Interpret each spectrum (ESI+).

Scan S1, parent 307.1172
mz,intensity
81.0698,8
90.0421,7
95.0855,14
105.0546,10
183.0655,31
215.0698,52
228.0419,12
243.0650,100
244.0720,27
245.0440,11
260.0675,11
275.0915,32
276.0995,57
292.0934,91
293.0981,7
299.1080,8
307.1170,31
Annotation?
Likely formula C16H18O6 ([M+H]+, ion C16H19O6+). Eluted at 592 s.
Assigned peaks: 81.0698 = C6H9+; 95.0855 = C7H11+; 105.0546 = C4H9O3+; 183.0655 = C9H11O4+ (loss of C7H8O2); 215.0698 = C13H11O3+ (loss of C3H8O3); 228.0419 = C13H8O4+•; 243.0650 = C14H11O4+ (loss of C2H8O2); 244.0720 = C14H12O4+•; 245.0440 = C13H9O5+ (loss of C3H10O); 260.0675 = C14H12O5+•; 275.0915 = C15H15O5+ (loss of CH4O); 276.0995 = C15H16O5+•; 292.0934 = C15H16O6+•; 307.1170 = C16H19O6+ (precursor)
Candidates for C16H18O6 [M+H]+, with the chance of each: COc1cc(-c2cc(O)c(OC)c(OC)c2)cc(O)c1OC: 0.27; 4-(4-hydroxy-2,5-dimethoxyphenyl)-2,5-dimethoxyphenol, COc1cc(-c2cc(OC)c(O)cc2OC)c(OC)cc1O: 0.07; COc1cc(-c2cc(OC)c(O)c(OC)c2)cc(OC)c1O: 0.07; 3-(3-hydroxy-2,4-dimethoxyphenyl)-2,6-dimethoxyphenol, COc1ccc(-c2ccc(OC)c(O)c2OC)c(OC)c1O: 0.05; 3-(5-hydroxy-2,3-dimethoxyphenyl)-4,5-dimethoxyphenol, COc1cc(O)cc(-c2cc(O)cc(OC)c2OC)c1OC: 0.04; something else: 0.50

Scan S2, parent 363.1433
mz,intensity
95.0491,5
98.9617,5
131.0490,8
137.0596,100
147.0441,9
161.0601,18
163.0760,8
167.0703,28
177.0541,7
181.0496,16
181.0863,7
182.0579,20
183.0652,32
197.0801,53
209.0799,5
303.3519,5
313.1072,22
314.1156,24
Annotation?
The ion is C19H23O7+. Eluted at 593 s.
Assigned peaks: 95.0491 = C6H7O+; 131.0490 = C9H7O+; 137.0596 = C8H9O2+; 147.0441 = C9H7O2+; 161.0601 = C10H9O2+; 163.0760 = C10H11O2+; 167.0703 = C9H11O3+ (loss of C10H12O4); 177.0541 = C10H9O3+ (loss of C9H14O4); 181.0496 = C9H9O4+ (loss of C10H14O3); 181.0863 = C10H13O3+ (loss of C9H10O4); 182.0579 = C9H10O4+•; 183.0652 = C9H11O4+ (loss of C10H12O3); 197.0801 = C10H13O4+ (loss of C9H10O3); 209.0799 = C11H13O4+ (loss of C8H10O3); 313.1072 = C18H17O5+ (loss of CH6O2); 314.1156 = C18H18O5+•

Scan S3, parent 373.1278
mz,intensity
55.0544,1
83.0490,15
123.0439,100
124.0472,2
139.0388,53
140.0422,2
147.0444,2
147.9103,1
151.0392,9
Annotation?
Best ion formula, uncertain: C20H21O7+. Eluted at 594 s.
Assigned peaks: 83.0490 = C5H7O+; 123.0439 = C7H7O2+; 139.0388 = C7H7O3+; 151.0392 = C8H7O3+

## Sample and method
The study covers: Bacteria, Fungi
MS platform: Q Exactive Plus
Sample: method: reverse phase LC-MS/MS, Q Exactive Plus; material: wood shavings extract; extract: 50% methanol soak
Project: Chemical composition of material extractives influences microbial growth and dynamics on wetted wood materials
